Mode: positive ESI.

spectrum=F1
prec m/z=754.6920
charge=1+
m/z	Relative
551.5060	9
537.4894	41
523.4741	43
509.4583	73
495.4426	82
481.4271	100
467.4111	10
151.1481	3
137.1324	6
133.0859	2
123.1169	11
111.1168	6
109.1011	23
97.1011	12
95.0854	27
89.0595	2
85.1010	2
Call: Level 3: TG 43:0 | C46H88O6 | [M+NH4]+. RT 13.5 min.
Assigned peaks: 137.1324 C10H17+; 123.1169 C9H15+; 111.1168 C8H15+; 109.1011 C8H13+; 97.1011 C7H13+; 95.0854 C7H11+

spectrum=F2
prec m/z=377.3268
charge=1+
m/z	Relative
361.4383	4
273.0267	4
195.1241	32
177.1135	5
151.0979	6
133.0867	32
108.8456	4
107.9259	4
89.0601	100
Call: Composition C21H45O5+; not identified further. Another ion of the same compound would help confirm this. (p = 0.91). RT 13.5 min.

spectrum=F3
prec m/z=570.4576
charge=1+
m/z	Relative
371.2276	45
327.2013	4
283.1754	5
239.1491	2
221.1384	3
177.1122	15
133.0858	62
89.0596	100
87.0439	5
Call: C29H64NO9+; most likely C29H60O9 as [M+NH4]+. No structure assigned. (p = 0.96). RT 13.6 min.
Assigned peaks: 371.2276 C16H35O9+; 283.1754 C12H27O7+; 89.0596 C4H9O2+; 87.0439 C4H7O2+
Ranked candidates for C29H60O9 [M+NH4]+: CCCCCCCCCCCC(C)OCCOCCOCCOCCOCCOCCOCCOCCO 0.26; CCCCCCCCCCCCCOCCOCCOCCOCCOCCOCCOCCOCCO 0.14; CCCCCCCCCCC(CC)OCCOCCOCCOCCOCCOCCOCCOCCO (in silico) 0.04; CCCCCCC(CCCCCC)OCCOCCOCCOCCOCCOCCOCCOCCO (in silico) 0.03; something else 0.53

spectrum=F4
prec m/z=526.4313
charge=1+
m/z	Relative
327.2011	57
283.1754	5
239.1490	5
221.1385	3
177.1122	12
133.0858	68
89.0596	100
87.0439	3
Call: C27H60NO8+; most likely C27H56O8 as [M+NH4]+. No structure assigned. (p = 0.99). RT 13.6 min.
Assigned peaks: 327.2011 C14H31O8+; 283.1754 C12H27O7+; 239.1490 C10H23O6+
Ranked candidates for C27H56O8 [M+NH4]+: CCCCCCCCCCCCCOCCOCCOCCOCCOCCOCCOCCO 0.19; CCCCCCCCCCCC(C)OCCOCCOCCOCCOCCOCCOCCO (in silico) 0.10; something else 0.71

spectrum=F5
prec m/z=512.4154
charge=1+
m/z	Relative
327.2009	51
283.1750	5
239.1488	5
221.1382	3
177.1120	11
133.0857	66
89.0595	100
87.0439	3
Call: C26H58NO8+; most likely C26H54O8 as [M+NH4]+. No structure assigned. (p = 0.96). RT 13.6 min.
Assigned peaks: 327.2009 C14H31O8+; 283.1750 C12H27O7+; 239.1488 C10H23O6+; 89.0595 C4H9O2+
Ranked candidates for C26H54O8 [M+NH4]+: Dodecylheptaglycol, CCCCCCCCCCCCOCCOCCOCCOCCOCCOCCOCCO 0.30; CCCCCCCCCCC(C)OCCOCCOCCOCCOCCOCCOCCO (in silico) 0.05; something else 0.65

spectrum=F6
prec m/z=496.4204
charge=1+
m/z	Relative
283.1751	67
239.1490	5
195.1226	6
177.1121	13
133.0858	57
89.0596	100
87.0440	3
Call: C26H58NO7+; most likely C26H54O7 as [M+NH4]+. No structure assigned. (p = 0.92). RT 13.6 min.
Assigned peaks: 283.1751 C12H27O7+; 239.1490 C10H23O6+; 195.1226 C8H19O5+
Ranked candidates for C26H54O7 [M+NH4]+: 3,6,9,12,15,18-Hexaoxadotriacontan-1-ol, CCCCCCCCCCCCCCOCCOCCOCCOCCOCCOCCO 0.30; CCCCCCCCCCCCC(C)OCCOCCOCCOCCOCCOCCO (in silico) 0.07; something else 0.63

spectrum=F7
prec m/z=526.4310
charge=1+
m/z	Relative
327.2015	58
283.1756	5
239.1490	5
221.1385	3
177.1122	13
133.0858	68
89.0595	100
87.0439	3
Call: C27H60NO8+; most likely C27H56O8 as [M+NH4]+. No structure assigned. (p = 0.99). RT 13.6 min.
Assigned peaks: 327.2015 C14H31O8+; 239.1490 C10H23O6+
Ranked candidates for C27H56O8 [M+NH4]+: CCCCCCCCCCCCCOCCOCCOCCOCCOCCOCCOCCO 0.19; CCCCCCCCCCCC(C)OCCOCCOCCOCCOCCOCCOCCO (in silico) 0.10; something else 0.71

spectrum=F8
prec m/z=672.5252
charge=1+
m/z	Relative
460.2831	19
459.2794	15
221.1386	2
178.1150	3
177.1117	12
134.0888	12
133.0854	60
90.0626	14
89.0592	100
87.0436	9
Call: C34H74NO11+; most likely C34H70O11 as [M+NH4]+. No structure assigned. Class: Organooxygen compounds. (p = 0.91). RT 13.6 min.
Assigned peaks: 459.2794 C20H43O11+; 89.0592 C4H9O2+; 87.0436 C4H7O2+
Ranked candidates for C34H70O11 [M+NH4]+: CCCCCCCCCCCCCCOCCOCCOCCOCCOCCOCCOCCOCCOCCOCCO 0.28; CCCCCCCCCCCCC(C)OCCOCCOCCOCCOCCOCCOCCOCCOCCOCCO (in silico) 0.05; something else 0.67

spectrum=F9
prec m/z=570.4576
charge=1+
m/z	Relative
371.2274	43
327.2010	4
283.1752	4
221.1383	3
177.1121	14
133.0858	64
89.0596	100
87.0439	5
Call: C29H64NO9+; most likely C29H60O9 as [M+NH4]+. No structure assigned. (p = 0.96). RT 13.6 min.
Assigned peaks: 371.2274 C16H35O9+; 327.2010 C14H31O8+; 283.1752 C12H27O7+; 89.0596 C4H9O2+; 87.0439 C4H7O2+
Ranked candidates for C29H60O9 [M+NH4]+: CCCCCCCCCCCC(C)OCCOCCOCCOCCOCCOCCOCCOCCO 0.26; CCCCCCCCCCCCCOCCOCCOCCOCCOCCOCCOCCOCCO 0.14; CCCCCCCCCCC(CC)OCCOCCOCCOCCOCCOCCOCCOCCO (in silico) 0.04; CCCCCCC(CCCCCC)OCCOCCOCCOCCOCCOCCOCCOCCO (in silico) 0.03; something else 0.53

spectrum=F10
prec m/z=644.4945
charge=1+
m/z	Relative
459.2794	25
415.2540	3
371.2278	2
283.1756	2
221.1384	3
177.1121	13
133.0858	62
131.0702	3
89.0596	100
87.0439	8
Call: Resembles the [M+NH4]+ spectrum of Polidocanol (CCCCCCCCCCCCOCCOCCOCCOCCOCCOCCOCCOCCOCCO, m/z 600.4681); the precursor differs by +C2H4O. Likely C32H66O11, observed as [M+NH4]+. The link is tentative. RT 13.6 min.
Assigned peaks: 459.2794 C20H43O11+; 415.2540 C18H39O10+; 371.2278 C16H35O9+; 221.1384 C10H21O5+; 131.0702 C6H11O3+; 89.0596 C4H9O2+; 87.0439 C4H7O2+

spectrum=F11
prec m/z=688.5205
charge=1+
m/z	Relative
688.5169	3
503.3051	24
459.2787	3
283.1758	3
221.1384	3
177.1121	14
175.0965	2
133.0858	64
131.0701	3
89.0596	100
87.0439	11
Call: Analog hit: Polidocanol | CCCCCCCCCCCCOCCOCCOCCOCCOCCOCCOCCOCCOCCO | [M+NH4]+ | delta +88.0524 | +C4H8O2. That gives C34H70O12 ([M+NH4]+). The scaffold is a hypothesis. RT 13.7 min.
Assigned peaks: 688.5169 C34H74NO12+ (precursor); 503.3051 C22H47O12+; 221.1384 C10H21O5+; 175.0965 C8H15O4+; 131.0701 C6H11O3+; 89.0596 C4H9O2+; 87.0439 C4H7O2+

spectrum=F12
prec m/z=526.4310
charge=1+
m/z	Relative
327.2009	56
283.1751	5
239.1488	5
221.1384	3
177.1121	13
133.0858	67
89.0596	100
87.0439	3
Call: C27H60NO8+; most likely C27H56O8 as [M+NH4]+. No structure assigned. (p = 0.99). RT 13.7 min.
Assigned peaks: 327.2009 C14H31O8+; 283.1751 C12H27O7+; 239.1488 C10H23O6+
Ranked candidates for C27H56O8 [M+NH4]+: CCCCCCCCCCCCCOCCOCCOCCOCCOCCOCCOCCO 0.19; CCCCCCCCCCCC(C)OCCOCCOCCOCCOCCOCCOCCO (in silico) 0.10; something else 0.71

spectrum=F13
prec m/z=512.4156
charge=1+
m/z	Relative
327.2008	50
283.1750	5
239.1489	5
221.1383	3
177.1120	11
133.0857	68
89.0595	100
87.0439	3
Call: C26H58NO8+; most likely C26H54O8 as [M+NH4]+. No structure assigned. (p = 0.96). RT 13.7 min.
Assigned peaks: 327.2008 C14H31O8+; 283.1750 C12H27O7+; 239.1489 C10H23O6+; 89.0595 C4H9O2+
Ranked candidates for C26H54O8 [M+NH4]+: Dodecylheptaglycol, CCCCCCCCCCCCOCCOCCOCCOCCOCCOCCOCCO 0.30; CCCCCCCCCCC(C)OCCOCCOCCOCCOCCOCCOCCO (in silico) 0.05; something else 0.65

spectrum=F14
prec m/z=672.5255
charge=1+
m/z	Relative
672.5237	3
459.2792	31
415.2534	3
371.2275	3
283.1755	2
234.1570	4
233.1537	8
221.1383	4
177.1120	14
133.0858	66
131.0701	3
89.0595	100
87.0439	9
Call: C34H74NO11+; most likely C34H70O11 as [M+NH4]+. No structure assigned. Class: Organooxygen compounds. (p = 0.93). RT 13.7 min.
Assigned peaks: 672.5237 C34H74NO11+ (precursor); 459.2792 C20H43O11+; 233.1537 C15H21O2+; 89.0595 C4H9O2+; 87.0439 C4H7O2+
Ranked candidates for C34H70O11 [M+NH4]+: CCCCCCCCCCCCCCOCCOCCOCCOCCOCCOCCOCCOCCOCCOCCO 0.28; CCCCCCCCCCCCC(C)OCCOCCOCCOCCOCCOCCOCCOCCOCCOCCO (in silico) 0.05; something else 0.67

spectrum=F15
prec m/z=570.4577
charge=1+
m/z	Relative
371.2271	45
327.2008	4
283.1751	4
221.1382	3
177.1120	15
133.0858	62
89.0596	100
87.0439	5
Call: C29H64NO9+; most likely C29H60O9 as [M+NH4]+. No structure assigned. (p = 0.96). RT 13.7 min.
Assigned peaks: 371.2271 C16H35O9+; 327.2008 C14H31O8+; 283.1751 C12H27O7+; 89.0596 C4H9O2+; 87.0439 C4H7O2+
Ranked candidates for C29H60O9 [M+NH4]+: CCCCCCCCCCCC(C)OCCOCCOCCOCCOCCOCCOCCOCCO 0.26; CCCCCCCCCCCCCOCCOCCOCCOCCOCCOCCOCCOCCO 0.14; CCCCCCCCCCC(CC)OCCOCCOCCOCCOCCOCCOCCOCCO (in silico) 0.04; CCCCCCC(CCCCCC)OCCOCCOCCOCCOCCOCCOCCOCCO (in silico) 0.03; something else 0.53

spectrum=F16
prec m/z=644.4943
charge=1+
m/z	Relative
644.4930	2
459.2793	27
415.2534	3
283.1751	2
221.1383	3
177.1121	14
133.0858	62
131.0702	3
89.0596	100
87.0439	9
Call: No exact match. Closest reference: Polidocanol, CCCCCCCCCCCCOCCOCCOCCOCCOCCOCCOCCOCCOCCO ([M+NH4]+ 600.4681), shifted by +44.0262 (+C2H4O). Likely C32H66O11, observed as [M+NH4]+. Treat the relationship as a lead only. RT 13.7 min.
Assigned peaks: 644.4930 C32H70NO11+ (precursor); 459.2793 C20H43O11+; 415.2534 C18H39O10+; 283.1751 C12H27O7+; 221.1383 C10H21O5+; 131.0702 C6H11O3+; 89.0596 C4H9O2+; 87.0439 C4H7O2+

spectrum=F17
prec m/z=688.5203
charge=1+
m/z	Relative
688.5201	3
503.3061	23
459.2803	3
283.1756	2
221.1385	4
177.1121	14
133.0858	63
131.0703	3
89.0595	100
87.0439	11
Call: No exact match. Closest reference: Polidocanol, CCCCCCCCCCCCOCCOCCOCCOCCOCCOCCOCCOCCOCCO ([M+NH4]+ 600.4681), shifted by +88.0524 (+C4H8O2). Formula C34H70O12, [M+NH4]+. The formula is firmer than the structure. RT 13.7 min.
Assigned peaks: 688.5201 C34H74NO12+ (precursor); 503.3061 C22H47O12+; 459.2803 C20H43O11+; 221.1385 C10H21O5+; 131.0703 C6H11O3+; 89.0595 C4H9O2+; 87.0439 C4H7O2+

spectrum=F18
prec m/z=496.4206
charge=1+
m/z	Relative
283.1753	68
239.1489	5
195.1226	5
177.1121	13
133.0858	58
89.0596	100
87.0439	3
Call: C26H58NO7+; most likely C26H54O7 as [M+NH4]+. No structure assigned. Class: Organooxygen compounds. (p = 0.92). RT 13.7 min.
Assigned peaks: 283.1753 C12H27O7+; 239.1489 C10H23O6+; 195.1226 C8H19O5+
Ranked candidates for C26H54O7 [M+NH4]+: 3,6,9,12,15,18-Hexaoxadotriacontan-1-ol, CCCCCCCCCCCCCCOCCOCCOCCOCCOCCOCCO 0.30; CCCCCCCCCCCCC(C)OCCOCCOCCOCCOCCOCCO (in silico) 0.07; something else 0.63

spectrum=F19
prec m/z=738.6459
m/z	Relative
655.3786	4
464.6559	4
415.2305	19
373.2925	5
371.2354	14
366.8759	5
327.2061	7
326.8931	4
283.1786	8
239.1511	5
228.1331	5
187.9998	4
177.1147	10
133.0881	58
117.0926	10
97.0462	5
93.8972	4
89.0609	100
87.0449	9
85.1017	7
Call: No annotation. RT 13.8 min.

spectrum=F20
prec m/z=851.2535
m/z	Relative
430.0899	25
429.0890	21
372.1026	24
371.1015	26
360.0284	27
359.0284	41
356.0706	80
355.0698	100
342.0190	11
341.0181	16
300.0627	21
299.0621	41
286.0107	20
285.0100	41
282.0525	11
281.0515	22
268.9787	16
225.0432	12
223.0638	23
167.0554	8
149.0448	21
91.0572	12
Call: Unknown. RT 13.8 min.

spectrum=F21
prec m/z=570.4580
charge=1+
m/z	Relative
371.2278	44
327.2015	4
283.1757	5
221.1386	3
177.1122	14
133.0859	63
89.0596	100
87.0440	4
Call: C29H64NO9+; most likely C29H60O9 as [M+NH4]+. No structure assigned. (p = 0.96). RT 13.8 min.
Assigned peaks: 371.2278 C16H35O9+; 89.0596 C4H9O2+; 87.0440 C4H7O2+
Ranked candidates for C29H60O9 [M+NH4]+: CCCCCCCCCCCC(C)OCCOCCOCCOCCOCCOCCOCCOCCO 0.26; CCCCCCCCCCCCCOCCOCCOCCOCCOCCOCCOCCOCCO 0.14; CCCCCCCCCCC(CC)OCCOCCOCCOCCOCCOCCOCCOCCO (in silico) 0.04; CCCCCCC(CCCCCC)OCCOCCOCCOCCOCCOCCOCCOCCO (in silico) 0.03; something else 0.53

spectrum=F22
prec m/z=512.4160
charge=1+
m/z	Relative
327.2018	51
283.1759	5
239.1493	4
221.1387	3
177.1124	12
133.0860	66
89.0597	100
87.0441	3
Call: C26H58NO8+; most likely C26H54O8 as [M+NH4]+. No structure assigned. (p = 0.96). RT 13.8 min.
Assigned peaks: 89.0597 C4H9O2+
Ranked candidates for C26H54O8 [M+NH4]+: Dodecylheptaglycol, CCCCCCCCCCCCOCCOCCOCCOCCOCCOCCOCCO 0.30; CCCCCCCCCCC(C)OCCOCCOCCOCCOCCOCCOCCO (in silico) 0.05; something else 0.65

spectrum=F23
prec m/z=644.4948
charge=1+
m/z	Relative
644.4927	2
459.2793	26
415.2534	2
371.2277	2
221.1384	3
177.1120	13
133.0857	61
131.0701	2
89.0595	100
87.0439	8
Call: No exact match. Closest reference: Polidocanol, CCCCCCCCCCCCOCCOCCOCCOCCOCCOCCOCCOCCOCCO ([M+NH4]+ 600.4681), shifted by +44.0262 (+C2H4O). Likely C32H66O11, observed as [M+NH4]+. The formula is firmer than the structure. RT 13.8 min.
Assigned peaks: 644.4927 C32H70NO11+ (precursor); 459.2793 C20H43O11+; 415.2534 C18H39O10+; 371.2277 C16H35O9+; 221.1384 C10H21O5+; 131.0701 C6H11O3+; 89.0595 C4H9O2+; 87.0439 C4H7O2+

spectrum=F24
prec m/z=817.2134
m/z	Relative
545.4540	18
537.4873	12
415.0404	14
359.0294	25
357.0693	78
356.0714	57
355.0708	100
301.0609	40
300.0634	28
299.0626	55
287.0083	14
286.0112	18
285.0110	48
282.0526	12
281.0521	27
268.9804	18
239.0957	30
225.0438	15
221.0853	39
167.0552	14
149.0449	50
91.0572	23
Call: No annotation. RT 13.8 min.

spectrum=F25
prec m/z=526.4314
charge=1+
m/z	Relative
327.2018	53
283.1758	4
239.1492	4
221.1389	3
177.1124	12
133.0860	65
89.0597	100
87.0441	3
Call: C27H60NO8+; most likely C27H56O8 as [M+NH4]+. No structure assigned. (p = 0.99). RT 13.8 min.
Assigned peaks: 239.1492 C10H23O6+
Ranked candidates for C27H56O8 [M+NH4]+: CCCCCCCCCCCCCOCCOCCOCCOCCOCCOCCOCCO 0.19; CCCCCCCCCCCC(C)OCCOCCOCCOCCOCCOCCOCCO (in silico) 0.10; something else 0.71

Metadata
Acquired on: Orbitrap ID-X
Run type: blank
Method: Orbitrap ID-X LC-MS/MS
Title: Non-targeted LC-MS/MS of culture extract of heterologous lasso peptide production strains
